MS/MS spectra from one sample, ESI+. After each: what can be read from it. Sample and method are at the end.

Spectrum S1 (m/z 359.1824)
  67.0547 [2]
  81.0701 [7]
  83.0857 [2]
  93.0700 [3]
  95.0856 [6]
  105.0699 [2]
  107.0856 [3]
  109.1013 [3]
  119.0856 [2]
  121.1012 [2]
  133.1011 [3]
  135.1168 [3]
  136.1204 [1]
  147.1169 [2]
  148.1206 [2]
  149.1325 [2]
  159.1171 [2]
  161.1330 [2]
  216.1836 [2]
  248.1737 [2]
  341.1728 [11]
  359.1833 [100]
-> Ion C19H28NaO5+, likely [M+Na]+ of C19H28O5; structure open. Retention 4.3 min.
Peak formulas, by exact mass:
67.0547 C5H7+
81.0701 C6H9+
83.0857 C6H11+
93.0700 C7H9+
95.0856 C7H11+
105.0699 C8H9+
107.0856 C8H11+
109.1013 C8H13+
119.0856 C9H11+
121.1012 C9H13+
133.1011 C10H13+
135.1168 C10H15+
147.1169 C11H15+
149.1325 C11H17+
159.1171 C12H15+
161.1330 C12H17+
341.1728 C19H26NaO4+ (loss of H2O)
359.1833 C19H28NaO5+ (precursor)

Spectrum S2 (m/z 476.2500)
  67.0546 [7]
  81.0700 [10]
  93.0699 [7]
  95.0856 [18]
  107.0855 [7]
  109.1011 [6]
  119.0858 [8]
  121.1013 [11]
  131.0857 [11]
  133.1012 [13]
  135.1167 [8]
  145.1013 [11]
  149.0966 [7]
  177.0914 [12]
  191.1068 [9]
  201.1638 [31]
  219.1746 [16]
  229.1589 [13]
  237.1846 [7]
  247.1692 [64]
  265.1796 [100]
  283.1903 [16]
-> Ion C22H38NO10+, likely [M+NH4]+ of C22H34O10; structure open. Retention 4.2 min.
Peak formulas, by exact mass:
67.0546 C5H7+
81.0700 C6H9+
93.0699 C7H9+
95.0856 C7H11+
107.0855 C8H11+
109.1011 C8H13+
119.0858 C9H11+
121.1013 C9H13+
131.0857 C10H11+
133.1012 C10H13+
135.1167 C10H15+
145.1013 C11H13+
149.0966 C10H13O+
177.0914 C11H13O2+
191.1068 C12H15O2+
201.1638 C15H21+
219.1746 C15H23O+
229.1589 C16H21O+
237.1846 C15H25O2+
247.1692 C16H23O2+
265.1796 C16H25O3+
283.1903 C16H27O4+

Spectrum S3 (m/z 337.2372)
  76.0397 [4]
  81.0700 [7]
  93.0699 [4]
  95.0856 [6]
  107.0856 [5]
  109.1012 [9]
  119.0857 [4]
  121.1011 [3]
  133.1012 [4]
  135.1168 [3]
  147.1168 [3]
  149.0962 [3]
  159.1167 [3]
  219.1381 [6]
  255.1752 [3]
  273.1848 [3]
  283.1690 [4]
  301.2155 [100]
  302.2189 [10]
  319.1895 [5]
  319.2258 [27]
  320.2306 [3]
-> Level 3: related to the [M+H-H2O]+ ion of aphidicolin, CC1(CO)C(O)CCC2(C)C1CCC1CC3CC12CCC3(O)CO, with +O (+15.9949 Da). (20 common, 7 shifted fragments) That gives C20H33O4+. The scaffold is a hypothesis. Retention 4.1 min.
Peak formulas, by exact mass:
81.0700 C6H9+
93.0699 C7H9+
95.0856 C7H11+
107.0856 C8H11+
109.1012 C8H13+
119.0857 C9H11+
121.1011 C9H13+
133.1012 C10H13+
135.1168 C10H15+
147.1168 C11H15+
149.0962 C10H13O+
159.1167 C12H15+
219.1381 C14H19O2+
255.1752 C18H23O+ (loss of C2H10O3)
301.2155 C20H29O2+ (loss of 2 H2O)
319.2258 C20H31O3+ (loss of H2O)

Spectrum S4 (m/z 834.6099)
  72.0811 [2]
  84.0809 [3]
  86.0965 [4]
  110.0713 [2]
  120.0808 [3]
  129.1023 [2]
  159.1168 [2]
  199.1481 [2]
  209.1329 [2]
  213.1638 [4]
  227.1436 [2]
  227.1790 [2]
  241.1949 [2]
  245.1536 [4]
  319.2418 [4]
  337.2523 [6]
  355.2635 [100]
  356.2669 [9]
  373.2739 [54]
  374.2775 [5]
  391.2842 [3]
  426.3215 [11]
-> The ion is C48H84NO10+. Retention 4.3 min.
Peak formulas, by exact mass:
245.1536 C16H21O2+
319.2418 C24H31+
337.2523 C24H33O+
355.2635 C24H35O2+
373.2739 C24H37O3+
426.3215 C24H44NO5+

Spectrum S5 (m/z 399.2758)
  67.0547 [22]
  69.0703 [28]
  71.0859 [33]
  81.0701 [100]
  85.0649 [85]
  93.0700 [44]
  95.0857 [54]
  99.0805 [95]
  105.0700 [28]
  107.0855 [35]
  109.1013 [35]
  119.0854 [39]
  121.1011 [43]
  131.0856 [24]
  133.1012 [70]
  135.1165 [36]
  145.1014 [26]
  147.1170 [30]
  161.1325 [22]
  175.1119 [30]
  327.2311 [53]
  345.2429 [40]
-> Ion C22H39O6+, likely [M+H]+ of C22H38O6; structure open. Retention 4.4 min.
Peak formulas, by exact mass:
67.0547 C5H7+
69.0703 C5H9+
71.0859 C5H11+
81.0701 C6H9+
85.0649 C5H9O+
93.0700 C7H9+
95.0857 C7H11+
99.0805 C6H11O+
105.0700 C8H9+
107.0855 C8H11+
109.1013 C8H13+
119.0854 C9H11+
121.1011 C9H13+
131.0856 C10H11+
133.1012 C10H13+
135.1165 C10H15+
145.1014 C11H13+
147.1170 C11H15+
161.1325 C12H17+
175.1119 C12H15O+
327.2311 C22H31O2+ (loss of H8O4)
345.2429 C22H33O3+ (loss of 3 H2O)

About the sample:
Organism or sample type: Homo sapiens
Instrument: Q Exactive
This injection: clinical group: healthy; material: urine; method: C18 positive ESI, Q Exactive; extract: methanol
Study: Amerindians UrbanizationGradient
